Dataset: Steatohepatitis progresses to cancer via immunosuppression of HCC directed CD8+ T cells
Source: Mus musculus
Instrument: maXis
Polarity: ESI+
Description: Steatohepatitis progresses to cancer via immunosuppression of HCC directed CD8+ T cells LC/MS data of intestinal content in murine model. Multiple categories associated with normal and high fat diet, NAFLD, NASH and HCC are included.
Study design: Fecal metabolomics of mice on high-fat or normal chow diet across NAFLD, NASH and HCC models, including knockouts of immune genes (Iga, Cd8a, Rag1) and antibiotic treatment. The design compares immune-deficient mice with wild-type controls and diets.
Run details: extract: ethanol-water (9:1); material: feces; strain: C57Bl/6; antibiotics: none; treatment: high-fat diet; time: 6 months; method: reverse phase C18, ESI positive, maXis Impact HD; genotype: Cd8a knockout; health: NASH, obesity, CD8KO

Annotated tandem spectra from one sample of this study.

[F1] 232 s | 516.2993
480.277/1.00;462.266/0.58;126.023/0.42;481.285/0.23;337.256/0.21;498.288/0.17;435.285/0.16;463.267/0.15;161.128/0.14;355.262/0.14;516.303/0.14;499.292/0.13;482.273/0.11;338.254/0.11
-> Level 3: C26H45NO7S | [M+H]+ | taurohyocholic acid or isomer | CC(CCC(=O)NCCS(=O)(=O)O)C1CCC2C3C(O)C(O)C4CC(O)CCC4(C)C3CCC12C The spectrum does not separate it from Taurocholic acid (CC(CCC(O)=NCCS(=O)(=O)O)C1CCC2C3C(O)CC4CC(O)CCC4(C)C3CC(O)C12C). Class: Lipids and lipid-like molecules > Steroids and steroid derivatives.
Peak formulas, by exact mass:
- m/z 126.023 C2H8NO3S+
- m/z 355.262 C24H35O2+ (C2H11NO5S lost)
- m/z 462.266 C26H40NO4S+ (3 H2O lost)
- m/z 480.277 C26H42NO5S+ (2 H2O lost)
- m/z 498.288 C26H44NO6S+ (H2O lost)
- m/z 516.303 C26H46NO7S+ precursor

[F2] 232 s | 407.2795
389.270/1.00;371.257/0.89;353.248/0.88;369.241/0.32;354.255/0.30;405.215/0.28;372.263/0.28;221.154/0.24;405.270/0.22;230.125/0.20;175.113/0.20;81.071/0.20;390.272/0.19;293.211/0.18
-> The ion is best explained as C24H39O5+.
Peak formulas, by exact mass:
- m/z 81.071 C6H9+
- m/z 175.113 C12H15O+
- m/z 221.154 C14H21O2+ (C10H18O3 lost)
- m/z 293.211 C18H29O3+ (C6H10O2 lost)
- m/z 353.248 C24H33O2+ (3 H2O lost)
- m/z 371.257 C24H35O3+ (2 H2O lost)
- m/z 389.270 C24H37O4+ (H2O lost)

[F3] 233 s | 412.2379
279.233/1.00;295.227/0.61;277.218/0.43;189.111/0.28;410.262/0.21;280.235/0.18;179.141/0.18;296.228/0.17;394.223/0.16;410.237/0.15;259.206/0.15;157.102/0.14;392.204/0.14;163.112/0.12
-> Unknown.

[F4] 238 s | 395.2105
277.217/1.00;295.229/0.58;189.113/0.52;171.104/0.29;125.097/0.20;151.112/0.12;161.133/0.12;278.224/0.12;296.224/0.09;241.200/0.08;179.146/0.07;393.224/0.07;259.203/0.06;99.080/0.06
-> Unassigned.

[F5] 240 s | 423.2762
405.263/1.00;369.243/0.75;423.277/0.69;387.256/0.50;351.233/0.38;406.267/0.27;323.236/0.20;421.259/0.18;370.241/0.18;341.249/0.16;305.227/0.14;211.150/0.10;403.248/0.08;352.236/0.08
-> C24H39O6+; most likely C24H38O6 as [M+H]+. No structure assigned. Likely class: Steroids and steroid derivatives. (p = 0.96).
Peak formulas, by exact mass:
- m/z 211.150 C16H19+
- m/z 305.227 C23H29+ (CH10O6 lost)
- m/z 323.236 C23H31O+ (CH8O5 lost)
- m/z 341.249 C23H33O2+ (CH6O4 lost)
- m/z 351.233 C24H31O2+ (H8O4 lost)
- m/z 369.243 C24H33O3+ (3 H2O lost)
- m/z 387.256 C24H35O4+ (2 H2O lost)
- m/z 405.263 C24H37O5+ (H2O lost)
- m/z 423.277 C24H39O6+ precursor
Possible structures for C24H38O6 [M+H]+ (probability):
- 0.20 CC(CCC(=O)O)C1CCC2C3C(O)CC4CC(O)CCC4(C)C3C(=O)C(O)C12C
- 0.08 CC(CCC(=O)O)C1CCC2C3C(O)CC4CC(O)CCC4(C)C3(O)CC(=O)C12C
- 0.07 CC(CCC(=O)O)C1CCC2C3C(=O)C(O)C4CC(O)CCC4(C)C3CC(O)C12C
- 0.65 something else

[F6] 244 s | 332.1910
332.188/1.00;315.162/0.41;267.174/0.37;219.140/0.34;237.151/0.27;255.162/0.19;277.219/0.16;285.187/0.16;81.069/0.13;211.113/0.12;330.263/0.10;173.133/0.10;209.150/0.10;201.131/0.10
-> No annotation.

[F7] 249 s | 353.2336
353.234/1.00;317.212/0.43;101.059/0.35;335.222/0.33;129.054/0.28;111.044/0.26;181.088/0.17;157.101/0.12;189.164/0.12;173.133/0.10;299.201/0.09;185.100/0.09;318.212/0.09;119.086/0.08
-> Best ion formula, uncertain: C20H33O5+. (p = 0.79).
Peak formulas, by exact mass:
- m/z 101.059 C5H9O2+
- m/z 111.044 C6H7O2+
- m/z 119.086 C9H11+
- m/z 129.054 C6H9O3+
- m/z 157.101 C12H13+ (C8H20O5 lost)
- m/z 173.133 C13H17+ (C7H16O5 lost)
- m/z 189.164 C14H21+ (C6H12O5 lost)
- m/z 299.201 C20H27O2+ (3 H2O lost)
- m/z 317.212 C20H29O3+ (2 H2O lost)
- m/z 335.222 C20H31O4+ (H2O lost)

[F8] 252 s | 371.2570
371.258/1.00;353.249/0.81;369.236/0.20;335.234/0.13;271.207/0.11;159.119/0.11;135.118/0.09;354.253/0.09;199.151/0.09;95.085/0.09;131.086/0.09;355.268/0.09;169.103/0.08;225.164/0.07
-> Ion formula C24H35O3+; adduct and structure open. (p = 0.97).
Peak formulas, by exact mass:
- m/z 95.085 C7H11+
- m/z 131.086 C10H11+
- m/z 135.118 C10H15+
- m/z 225.164 C17H21+ (C7H14O3 lost)
- m/z 271.207 C19H27O+ (C5H8O2 lost)
- m/z 335.234 C24H31O+ (2 H2O lost)
- m/z 353.249 C24H33O2+ (H2O lost)
- m/z 371.258 C24H35O3+ precursor

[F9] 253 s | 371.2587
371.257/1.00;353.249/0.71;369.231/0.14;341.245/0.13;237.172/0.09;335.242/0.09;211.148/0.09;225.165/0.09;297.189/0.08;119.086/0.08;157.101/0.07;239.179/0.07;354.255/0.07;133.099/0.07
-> Ion formula C24H35O3+; adduct and structure open. May be an in-source fragment. (p = 0.98).
Peak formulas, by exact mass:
- m/z 119.086 C9H11+
- m/z 157.101 C12H13+
- m/z 211.148 C16H19+ (C8H16O3 lost)
- m/z 225.165 C17H21+ (C7H14O3 lost)
- m/z 239.179 C18H23+ (C6H12O3 lost)
- m/z 341.245 C23H33O2+ (CH2O lost)
- m/z 353.249 C24H33O2+ (H2O lost)
- m/z 371.257 C24H35O3+ precursor

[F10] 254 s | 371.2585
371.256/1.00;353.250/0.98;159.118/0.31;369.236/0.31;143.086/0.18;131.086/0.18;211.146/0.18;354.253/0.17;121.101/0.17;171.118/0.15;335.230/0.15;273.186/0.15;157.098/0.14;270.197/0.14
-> Ion formula C24H35O3+; adduct and structure open. May be an in-source fragment. (p = 0.96).
Peak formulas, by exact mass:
- m/z 121.101 C9H13+
- m/z 131.086 C10H11+
- m/z 143.086 C11H11+
- m/z 159.118 C12H15+
- m/z 171.118 C13H15+
- m/z 211.146 C16H19+ (C8H16O3 lost)
- m/z 273.186 C18H25O2+ (C6H10O lost)
- m/z 353.250 C24H33O2+ (H2O lost)
- m/z 371.256 C24H35O3+ precursor

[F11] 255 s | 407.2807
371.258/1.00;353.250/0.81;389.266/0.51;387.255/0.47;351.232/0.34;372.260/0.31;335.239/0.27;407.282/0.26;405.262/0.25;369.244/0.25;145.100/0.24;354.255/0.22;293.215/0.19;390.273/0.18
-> Ion formula C24H39O5+; adduct and structure open. Likely class: Steroids and steroid derivatives. (p = 1.00).
Peak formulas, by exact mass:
- m/z 145.100 C11H13+
- m/z 335.239 C24H31O+ (H8O4 lost)
- m/z 353.250 C24H33O2+ (3 H2O lost)
- m/z 371.258 C24H35O3+ (2 H2O lost)
- m/z 389.266 C24H37O4+ (H2O lost)
- m/z 407.282 C24H39O5+ precursor

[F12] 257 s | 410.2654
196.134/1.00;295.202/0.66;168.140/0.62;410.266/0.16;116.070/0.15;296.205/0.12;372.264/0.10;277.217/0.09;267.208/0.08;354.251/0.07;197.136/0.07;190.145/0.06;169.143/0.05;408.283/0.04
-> C21H36N3O5+; most likely C21H35N3O5 as [M+H]+. No structure assigned. Likely class: Carboxylic acids and derivatives. (p = 0.96).
Peak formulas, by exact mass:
- m/z 116.070 C5H10NO2+
- m/z 168.140 C10H18NO+
- m/z 190.145 C9H20NO3+
- m/z 196.134 C11H18NO2+
- m/z 277.217 C18H29O2+ (C3H7N3O3 lost)
- m/z 295.202 C16H27N2O3+ (C5H9NO2 lost)
- m/z 410.266 C21H36N3O5+ precursor

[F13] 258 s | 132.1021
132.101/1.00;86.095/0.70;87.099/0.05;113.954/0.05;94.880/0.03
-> C6H14NO2+; most likely C6H13NO2 as [M+H]+. No structure assigned. Likely class: Carboxylic acids and derivatives. (p = 0.96).
Peak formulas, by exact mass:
- m/z 86.095 C5H12N+ (CH2O2 lost)
- m/z 132.101 C6H14NO2+ precursor
Possible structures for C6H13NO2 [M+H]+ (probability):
- 0.34 Leucine, CC(C)CC(N)C(=O)O
- 0.66 something else

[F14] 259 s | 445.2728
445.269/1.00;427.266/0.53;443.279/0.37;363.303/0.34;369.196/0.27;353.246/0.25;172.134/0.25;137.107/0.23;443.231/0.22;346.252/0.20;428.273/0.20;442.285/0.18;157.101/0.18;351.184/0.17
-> Unknown.

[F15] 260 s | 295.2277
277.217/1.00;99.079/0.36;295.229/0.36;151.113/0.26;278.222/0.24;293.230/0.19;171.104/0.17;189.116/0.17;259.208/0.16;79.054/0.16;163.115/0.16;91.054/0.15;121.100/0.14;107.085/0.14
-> Ion formula C18H31O3+; adduct and structure open. (p = 1.00).
Peak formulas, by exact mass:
- m/z 79.054 C6H7+
- m/z 91.054 C7H7+
- m/z 99.079 C6H11O+ (C12H20O2 lost)
- m/z 107.085 C8H11+ (C10H20O3 lost)
- m/z 121.100 C9H13+ (C9H18O3 lost)
- m/z 151.113 C10H15O+ (C8H16O2 lost)
- m/z 259.208 C18H27O+ (2 H2O lost)
- m/z 277.217 C18H29O2+ (H2O lost)
- m/z 295.229 C18H31O3+ precursor

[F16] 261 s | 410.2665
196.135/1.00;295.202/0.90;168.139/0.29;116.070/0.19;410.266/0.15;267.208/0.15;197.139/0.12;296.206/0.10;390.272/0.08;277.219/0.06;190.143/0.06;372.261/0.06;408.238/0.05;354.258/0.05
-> C21H36N3O5+; most likely C21H35N3O5 as [M+H]+. No structure assigned. Likely class: Carboxylic acids and derivatives. (p = 0.97).
Peak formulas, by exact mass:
- m/z 116.070 C5H10NO2+
- m/z 168.139 C10H18NO+
- m/z 190.143 C9H20NO3+
- m/z 196.135 C11H18NO2+
- m/z 295.202 C16H27N2O3+ (C5H9NO2 lost)
- m/z 410.266 C21H36N3O5+ precursor

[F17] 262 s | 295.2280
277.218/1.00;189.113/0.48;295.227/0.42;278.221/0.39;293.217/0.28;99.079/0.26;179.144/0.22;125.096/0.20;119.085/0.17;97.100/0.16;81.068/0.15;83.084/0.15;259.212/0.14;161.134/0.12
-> Ion formula C18H31O3+; adduct and structure open. (p = 0.99).
Peak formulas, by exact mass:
- m/z 81.068 C6H9+
- m/z 97.100 C7H13+ (C11H18O3 lost)
- m/z 99.079 C6H11O+ (C12H20O2 lost)
- m/z 119.085 C9H11+ (C9H20O3 lost)
- m/z 125.096 C8H13O+ (C10H18O2 lost)
- m/z 179.144 C12H19O+ (C6H12O2 lost)
- m/z 277.218 C18H29O2+ (H2O lost)
- m/z 295.227 C18H31O3+ precursor

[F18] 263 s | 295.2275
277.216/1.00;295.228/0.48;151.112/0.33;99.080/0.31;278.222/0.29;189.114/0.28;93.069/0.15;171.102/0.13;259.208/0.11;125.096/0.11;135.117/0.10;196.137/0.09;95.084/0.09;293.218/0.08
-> Ion formula C18H31O3+; adduct and structure open. Likely class: Fatty Acyls. (p = 1.00).
Peak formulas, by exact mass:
- m/z 93.069 C7H9+
- m/z 95.084 C7H11+
- m/z 99.080 C6H11O+ (C12H20O2 lost)
- m/z 125.096 C8H13O+ (C10H18O2 lost)
- m/z 135.117 C10H15+ (C8H16O3 lost)
- m/z 151.112 C10H15O+ (C8H16O2 lost)
- m/z 171.102 C9H15O3+ (C9H16 lost)
- m/z 259.208 C18H27O+ (2 H2O lost)
- m/z 277.216 C18H29O2+ (H2O lost)
- m/z 295.228 C18H31O3+ precursor

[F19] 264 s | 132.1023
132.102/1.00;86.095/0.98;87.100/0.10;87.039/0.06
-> C6H14NO2+; most likely C6H13NO2 as [M+H]+. No structure assigned. Likely class: Carboxylic acids and derivatives. (p = 0.99).
Peak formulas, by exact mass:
- m/z 86.095 C5H12N+ (CH2O2 lost)
- m/z 132.102 C6H14NO2+ precursor
Possible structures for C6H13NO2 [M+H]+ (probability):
- 0.07 2-(propylamino)propanoic acid, CCCNC(C)C(=O)O
- 0.07 Leucine, CC(C)CC(N)C(=O)O
- 0.86 something else

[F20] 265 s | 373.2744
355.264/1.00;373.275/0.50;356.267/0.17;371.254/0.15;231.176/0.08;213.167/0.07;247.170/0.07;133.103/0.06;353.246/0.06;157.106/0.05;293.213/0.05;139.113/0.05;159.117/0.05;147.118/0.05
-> Ion formula C24H37O3+; adduct and structure open. Likely class: Steroids and steroid derivatives. (p = 1.00).
Peak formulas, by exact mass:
- m/z 133.103 C10H13+
- m/z 139.113 C9H15O+
- m/z 147.118 C11H15+
- m/z 159.117 C12H15+
- m/z 231.176 C16H23O+ (C8H14O2 lost)
- m/z 247.170 C16H23O2+ (C8H14O lost)
- m/z 293.213 C18H29O3+ (C6H8 lost)
- m/z 355.264 C24H35O2+ (H2O lost)
- m/z 373.275 C24H37O3+ precursor

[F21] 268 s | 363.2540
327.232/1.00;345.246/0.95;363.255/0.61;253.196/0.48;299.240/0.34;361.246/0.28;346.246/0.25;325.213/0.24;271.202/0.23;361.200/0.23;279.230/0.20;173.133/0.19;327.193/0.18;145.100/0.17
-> Ion formula C22H35O4+; adduct and structure open. (p = 0.96).
Peak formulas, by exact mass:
- m/z 145.100 C11H13+
- m/z 173.133 C13H17+ (C9H18O4 lost)
- m/z 253.196 C19H25+ (C3H10O4 lost)
- m/z 279.230 C18H31O2+ (C4H4O2 lost)
- m/z 327.232 C22H31O2+ (2 H2O lost)
- m/z 345.246 C22H33O3+ (H2O lost)
- m/z 363.255 C22H35O4+ precursor

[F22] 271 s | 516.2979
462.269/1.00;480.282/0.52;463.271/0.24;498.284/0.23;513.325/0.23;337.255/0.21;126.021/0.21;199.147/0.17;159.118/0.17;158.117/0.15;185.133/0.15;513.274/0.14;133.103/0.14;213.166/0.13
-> C26H46NO7S+; most likely C26H45NO7S as [M+H]+. No structure assigned. Likely class: Steroids and steroid derivatives. (p = 0.91).
Peak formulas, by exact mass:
- m/z 126.021 C2H8NO3S+
- m/z 133.103 C10H13+
- m/z 158.117 C8H16NO2+
- m/z 159.118 C12H15+
- m/z 185.133 C14H17+
- m/z 199.147 C15H19+
- m/z 462.269 C26H40NO4S+ (3 H2O lost)
- m/z 480.282 C26H42NO5S+ (2 H2O lost)
- m/z 498.284 C26H44NO6S+ (H2O lost)
Possible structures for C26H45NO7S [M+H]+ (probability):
- 0.06 taurohyocholic acid, CC(CCC(=O)NCCS(=O)(=O)O)C1CCC2C3C(O)C(O)C4CC(O)CCC4(C)C3CCC12C
- 0.06 Taurocholic acid, CC(CCC(=O)NCCS(=O)(=O)O)C1CCC2C3C(O)CC4CC(O)CCC4(C)C3CC(O)C12C
- 0.05 CC(CCC(=O)NCCS(=O)(=O)O)C1CCC2C3(O)CCC4CC(O)CCC4(C)C3CC(O)C12C
- 0.83 something else

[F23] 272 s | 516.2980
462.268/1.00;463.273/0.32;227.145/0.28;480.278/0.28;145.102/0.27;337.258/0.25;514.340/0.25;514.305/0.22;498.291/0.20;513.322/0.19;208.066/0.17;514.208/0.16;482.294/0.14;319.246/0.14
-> Taurocholic acid, CC(CCC(=O)NCCS(=O)(=O)O)C1CCC2C3C(O)CC4CC(O)CCC4(C)C3CC(O)C12C or a close isomer (C26H45NO7S, [M+H]+). Likely class: Steroids and steroid derivatives. (p = 0.93).
Peak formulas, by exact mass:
- m/z 145.102 C11H13+
- m/z 208.066 C7H14NO4S+
- m/z 462.268 C26H40NO4S+ (3 H2O lost)
- m/z 480.278 C26H42NO5S+ (2 H2O lost)
- m/z 498.291 C26H44NO6S+ (H2O lost)
Possible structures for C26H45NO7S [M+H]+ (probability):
- 0.44 Taurocholic acid, CC(CCC(=O)NCCS(=O)(=O)O)C1CCC2C3C(O)CC4CC(O)CCC4(C)C3CC(O)C12C
- 0.09 CC(CCC(=O)NCCS(=O)(=O)O)C1CCC2C3(O)CCC4CC(O)CCC4(C)C3CC(O)C12C
- 0.03 taurohyocholic acid, CC(CCC(=O)NCCS(=O)(=O)O)C1CCC2C3C(O)C(O)C4CC(O)CCC4(C)C3CCC12C
- 0.44 something else

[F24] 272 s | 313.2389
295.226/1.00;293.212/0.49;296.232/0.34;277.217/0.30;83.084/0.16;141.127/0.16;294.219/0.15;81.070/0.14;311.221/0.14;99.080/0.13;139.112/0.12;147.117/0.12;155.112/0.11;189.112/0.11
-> Best ion formula, uncertain: C18H33O4+. (p = 0.60).
Peak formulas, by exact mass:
- m/z 81.070 C6H9+
- m/z 83.084 C6H11+
- m/z 99.080 C6H11O+
- m/z 139.112 C9H15O+ (C9H18O3 lost)
- m/z 141.127 C9H17O+ (C9H16O3 lost)
- m/z 147.117 C11H15+ (C7H18O4 lost)
- m/z 189.112 C9H17O4+ (C9H16 lost)
- m/z 277.217 C18H29O2+ (2 H2O lost)
- m/z 295.226 C18H31O3+ (H2O lost)

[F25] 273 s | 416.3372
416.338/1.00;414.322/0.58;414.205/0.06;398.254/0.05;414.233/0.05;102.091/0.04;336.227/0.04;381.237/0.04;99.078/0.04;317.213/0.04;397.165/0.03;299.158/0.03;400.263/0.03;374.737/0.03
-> No confident match or formula.

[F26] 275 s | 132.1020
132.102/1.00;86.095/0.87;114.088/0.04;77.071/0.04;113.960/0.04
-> C6H14NO2+; most likely C6H13NO2 as [M+H]+. No structure assigned. (p = 0.91).
Peak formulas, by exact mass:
- m/z 86.095 C5H12N+ (CH2O2 lost)
- m/z 132.102 C6H14NO2+ precursor
Possible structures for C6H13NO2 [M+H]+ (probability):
- 0.34 Leucine, CC(C)CC(N)C(=O)O
- 0.04 Isoleucine, CCC(C)C(N)C(=O)O
- 0.62 something else

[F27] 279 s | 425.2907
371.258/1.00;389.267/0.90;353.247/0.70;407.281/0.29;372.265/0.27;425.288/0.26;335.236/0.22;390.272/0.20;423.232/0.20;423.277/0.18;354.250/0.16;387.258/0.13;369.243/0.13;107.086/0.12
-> C24H41O6+; most likely C24H40O6 as [M+H]+. No structure assigned. Likely class: Steroids and steroid derivatives. (p = 0.94).
Peak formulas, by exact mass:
- m/z 107.086 C8H11+
- m/z 335.236 C24H31O+ (H10O5 lost)
- m/z 353.247 C24H33O2+ (H8O4 lost)
- m/z 371.258 C24H35O3+ (3 H2O lost)
- m/z 389.267 C24H37O4+ (2 H2O lost)
- m/z 407.281 C24H39O5+ (H2O lost)
- m/z 425.288 C24H41O6+ precursor

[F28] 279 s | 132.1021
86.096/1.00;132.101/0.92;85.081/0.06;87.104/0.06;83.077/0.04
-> C6H14NO2+; most likely C6H13NO2 as [M+H]+. No structure assigned. Likely class: Carboxylic acids and derivatives. (p = 0.94).
Peak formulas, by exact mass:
- m/z 86.096 C5H12N+ (CH2O2 lost)
- m/z 132.101 C6H14NO2+ precursor
Possible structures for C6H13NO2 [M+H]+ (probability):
- 0.34 Leucine, CC(C)CC(N)C(=O)O
- 0.66 something else

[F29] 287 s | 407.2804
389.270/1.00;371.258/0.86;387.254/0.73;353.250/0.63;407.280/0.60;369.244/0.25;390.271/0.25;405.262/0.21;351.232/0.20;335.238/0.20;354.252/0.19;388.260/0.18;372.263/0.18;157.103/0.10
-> Ion formula C24H39O5+; adduct and structure open. Likely class: Steroids and steroid derivatives. (p = 1.00).
Peak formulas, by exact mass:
- m/z 335.238 C24H31O+ (H8O4 lost)
- m/z 353.250 C24H33O2+ (3 H2O lost)
- m/z 371.258 C24H35O3+ (2 H2O lost)
- m/z 389.270 C24H37O4+ (H2O lost)
- m/z 407.280 C24H39O5+ precursor

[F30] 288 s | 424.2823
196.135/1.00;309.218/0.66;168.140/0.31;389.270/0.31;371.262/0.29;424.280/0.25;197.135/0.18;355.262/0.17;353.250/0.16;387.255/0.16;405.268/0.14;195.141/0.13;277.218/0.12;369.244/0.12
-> C22H38N3O5+; most likely C22H37N3O5 as [M+H]+. No structure assigned. (p = 0.94).
Peak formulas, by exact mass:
- m/z 168.140 C10H18NO+
- m/z 196.135 C11H18NO2+
- m/z 277.218 C18H29O2+ (C4H9N3O3 lost)
- m/z 309.218 C17H29N2O3+ (C5H9NO2 lost)

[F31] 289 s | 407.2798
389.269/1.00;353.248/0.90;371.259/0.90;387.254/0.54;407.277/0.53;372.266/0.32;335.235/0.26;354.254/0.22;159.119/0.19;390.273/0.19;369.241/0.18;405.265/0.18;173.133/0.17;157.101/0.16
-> Ion formula C24H39O5+; adduct and structure open. Likely class: Steroids and steroid derivatives. (p = 1.00).
Peak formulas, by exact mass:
- m/z 157.101 C12H13+
- m/z 173.133 C13H17+
- m/z 335.235 C24H31O+ (H8O4 lost)
- m/z 353.248 C24H33O2+ (3 H2O lost)
- m/z 371.259 C24H35O3+ (2 H2O lost)
- m/z 389.269 C24H37O4+ (H2O lost)
- m/z 407.277 C24H39O5+ precursor

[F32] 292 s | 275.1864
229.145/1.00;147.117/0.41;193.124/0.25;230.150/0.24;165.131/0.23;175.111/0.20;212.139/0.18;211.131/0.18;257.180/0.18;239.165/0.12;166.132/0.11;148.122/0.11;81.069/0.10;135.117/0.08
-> C14H27O5+; most likely C14H26O5 as [M+H]+. No structure assigned. (p = 0.94).
Peak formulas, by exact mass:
- m/z 81.069 C6H9+ (C8H18O5 lost)
- m/z 135.117 C10H15+ (C4H12O5 lost)
- m/z 147.117 C11H15+ (C3H12O5 lost)
- m/z 175.111 C12H15O+ (C2H12O4 lost)
- m/z 193.124 C12H17O2+ (C2H10O3 lost)
- m/z 211.131 C12H19O3+ (C2H8O2 lost)
- m/z 229.145 C12H21O4+ (C2H6O lost)
- m/z 239.165 C14H23O3+ (2 H2O lost)
Possible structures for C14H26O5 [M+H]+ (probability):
- 0.21 12-ethoxy-3-hydroxy-12-oxododecanoic acid, CCOC(=O)CCCCCCCCC(O)CC(=O)O
- 0.09 CCOC(=O)CC(O)CCCCCCCCC(=O)O (in silico)
- 0.70 something else

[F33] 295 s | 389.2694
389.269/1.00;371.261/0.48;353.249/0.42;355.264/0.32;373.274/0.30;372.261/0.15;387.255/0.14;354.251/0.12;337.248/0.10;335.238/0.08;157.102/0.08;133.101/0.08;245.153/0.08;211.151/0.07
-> Ion formula C24H37O4+; adduct and structure open. Likely class: Steroids and steroid derivatives. (p = 1.00).
Peak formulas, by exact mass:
- m/z 133.101 C10H13+
- m/z 157.102 C12H13+
- m/z 245.153 C16H21O2+ (C8H16O2 lost)
- m/z 335.238 C24H31O+ (3 H2O lost)
- m/z 353.249 C24H33O2+ (2 H2O lost)
- m/z 371.261 C24H35O3+ (H2O lost)
- m/z 389.269 C24H37O4+ precursor
